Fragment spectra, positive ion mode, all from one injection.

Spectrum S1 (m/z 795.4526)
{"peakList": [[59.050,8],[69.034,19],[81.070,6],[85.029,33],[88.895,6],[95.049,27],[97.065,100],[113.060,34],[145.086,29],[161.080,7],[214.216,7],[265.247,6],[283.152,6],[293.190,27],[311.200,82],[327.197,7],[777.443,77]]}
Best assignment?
Likely formula C42H66O14 ([M+H]+, ion C42H67O14+). Confidence 0.92. RT = 6.2 min.
Ranked candidates for C42H66O14 [M+H]+: Tenacissoside H, CCC(C)C(=O)OC1C2C3(C)CCC(OC4CC(OC)C(OC5OC(C)C(O)C(OC)C5O)C(C)O4)CC3CCC23OC32CCC(C(C)=O)C2(C)C1OC(C)=O: 29%; COC1CC(OC2CCC3(C)C(=CCC45OC(C)C6CCC(=O)C6(C)C(CC43)O5)C2)OC(C)C1OC1CC(OC)C(OC2OC(C)C(O)C(OC)C2O)C(C)O1: 5%; CCC(C)C(=O)OC1C(OC(C)=O)C2C3(C)CCC(OC4CC(OC)C(OC5OC(C)C(O)C(OC)C5O)C(C)O4)CC3CCC23OC32CCC(C(C)=O)C12C: 4%; other: 62%
Annotated peaks: 59.050 C3H7O+; 69.034 C4H5O+; 81.070 C6H9+; 85.029 C4H5O2+; 95.049 C6H7O+; 97.065 C6H9O+; 113.060 C6H9O2+; 145.086 C7H13O3+; 161.080 C7H13O4+; 293.190 C21H25O+; 311.200 C21H27O2+; 327.197 C21H27O3+; 777.443 C42H65O13+ (loss of H2O)

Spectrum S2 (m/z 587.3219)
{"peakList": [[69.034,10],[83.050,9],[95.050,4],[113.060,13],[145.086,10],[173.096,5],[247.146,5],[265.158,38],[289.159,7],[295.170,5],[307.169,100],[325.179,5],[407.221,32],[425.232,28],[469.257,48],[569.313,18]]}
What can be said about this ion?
Ion formula probably C33H47O9+. Class: Steroids and steroid derivatives. Confidence 0.81. RT = 6.2 min.
Annotated peaks: 69.034 C4H5O+; 83.050 C5H7O+; 95.050 C6H7O+; 113.060 C6H9O2+; 145.086 C7H13O3+; 173.096 C12H13O+; 265.158 C19H21O+; 289.159 C21H21O+; 295.170 C20H23O2+; 307.169 C21H23O2+; 325.179 C21H25O3+; 407.221 C26H31O4+; 425.232 C26H33O5+; 469.257 C28H37O6+; 569.313 C33H45O8+ (loss of H2O)

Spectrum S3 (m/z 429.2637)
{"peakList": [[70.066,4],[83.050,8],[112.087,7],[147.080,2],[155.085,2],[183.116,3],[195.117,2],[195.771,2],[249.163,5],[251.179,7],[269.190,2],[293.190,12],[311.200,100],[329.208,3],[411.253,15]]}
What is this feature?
The ion is C26H37O5+. Class: Steroids and steroid derivatives. Confidence 1.00. RT = 6.3 min.
Annotated peaks: 83.050 C5H7O+; 249.163 C19H21+; 251.179 C19H23+; 293.190 C21H25O+; 311.200 C21H27O2+; 411.253 C26H35O4+ (loss of H2O)

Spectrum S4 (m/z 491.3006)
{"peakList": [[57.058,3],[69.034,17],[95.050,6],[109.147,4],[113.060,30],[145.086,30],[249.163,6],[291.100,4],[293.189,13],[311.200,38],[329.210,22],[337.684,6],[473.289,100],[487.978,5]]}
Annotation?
Likely formula C28H42O7 ([M+H]+, ion C28H43O7+). Class: Steroids and steroid derivatives. Confidence 0.90. RT = 6.3 min.
Ranked candidates: COC1CC(OC2CCC3(C)C(=CCC4C3C(=O)C3OC(C)C5CCC4(O)C35C)C2)OC(C)C1O as [M+H]+: 9%; COC1CC(OC2CCC3(C)C(=CCC4C3CC(O)C3(C)C(O)(C(C)=O)CCC43O)C2)OC(C)C1O as [M+H-H2O]+: 8%; COC1CC(OC2CCC3(C)C(=CCC4C3CCC3(C)C5C6COC43OC5CO6)C2)OC(C)C1O as [M+H]+: 6%; other: 77%
Annotated peaks: 69.034 C4H5O+; 95.050 C6H7O+; 113.060 C6H9O2+; 145.086 C7H13O3+; 249.163 C19H21+; 311.200 C21H27O2+; 329.210 C21H29O3+; 473.289 C28H41O6+ (loss of H2O)

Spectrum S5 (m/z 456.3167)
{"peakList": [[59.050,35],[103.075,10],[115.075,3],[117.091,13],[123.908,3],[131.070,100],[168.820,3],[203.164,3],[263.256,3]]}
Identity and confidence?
Likely formula C21H42O9 ([M+NH4]+, ion C21H46NO9+). Class: Organooxygen compounds. Confidence 0.99. RT = 6.3 min.
Ranked candidates for C21H42O9 [M+NH4]+: CC(O)COC(C)COC(C)COC(C)COC(C)COC(C)COC(C)C(=O)O (in silico): 15%; CC(O)COC(C)COC(C)COC(C)COC(C)COC(C)COCCC(=O)O: 5%; other: 80%
Annotated peaks: 59.050 C3H7O+; 103.075 C5H11O2+; 117.091 C6H13O2+; 131.070 C6H11O3+

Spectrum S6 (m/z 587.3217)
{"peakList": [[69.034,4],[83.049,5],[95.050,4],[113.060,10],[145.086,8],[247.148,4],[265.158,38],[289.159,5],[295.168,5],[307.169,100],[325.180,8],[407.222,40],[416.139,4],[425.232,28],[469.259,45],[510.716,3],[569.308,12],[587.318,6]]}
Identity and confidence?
Ion formula probably C33H47O9+. Class: Steroids and steroid derivatives. Confidence 0.81. RT = 6.3 min.
Annotated peaks: 83.049 C5H7O+; 113.060 C6H9O2+; 145.086 C7H13O3+; 247.148 C19H19+; 265.158 C19H21O+; 289.159 C21H21O+; 295.168 C20H23O2+; 307.169 C21H23O2+; 325.180 C21H25O3+; 407.222 C26H31O4+; 425.232 C26H33O5+; 469.259 C28H37O6+; 587.318 C33H47O9+ precursor

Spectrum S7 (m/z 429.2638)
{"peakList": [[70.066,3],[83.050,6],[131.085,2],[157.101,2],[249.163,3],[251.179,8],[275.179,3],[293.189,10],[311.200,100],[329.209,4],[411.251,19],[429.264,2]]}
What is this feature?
The ion is C26H37O5+. Class: Steroids and steroid derivatives. Confidence 1.00. RT = 6.3 min.
Annotated peaks: 83.050 C5H7O+; 251.179 C19H23+; 293.189 C21H25O+; 311.200 C21H27O2+; 429.264 C26H37O5+ precursor

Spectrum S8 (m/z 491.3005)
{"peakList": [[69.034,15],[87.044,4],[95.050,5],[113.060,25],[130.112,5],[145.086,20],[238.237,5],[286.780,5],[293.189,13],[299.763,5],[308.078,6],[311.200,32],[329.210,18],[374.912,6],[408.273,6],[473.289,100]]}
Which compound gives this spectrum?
The ion is C28H43O7+. Class: Steroids and steroid derivatives. Confidence 0.98. RT = 6.3 min.
Annotated peaks: 69.034 C4H5O+; 87.044 C4H7O2+; 95.050 C6H7O+; 113.060 C6H9O2+; 145.086 C7H13O3+; 311.200 C21H27O2+; 329.210 C21H29O3+; 473.289 C28H41O6+ (loss of H2O)

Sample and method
Organism or sample type: Stapelia
Instrument: Orbitrap Fusion
Setting: botanical garden, adult live plants
Material: flower
Dataset: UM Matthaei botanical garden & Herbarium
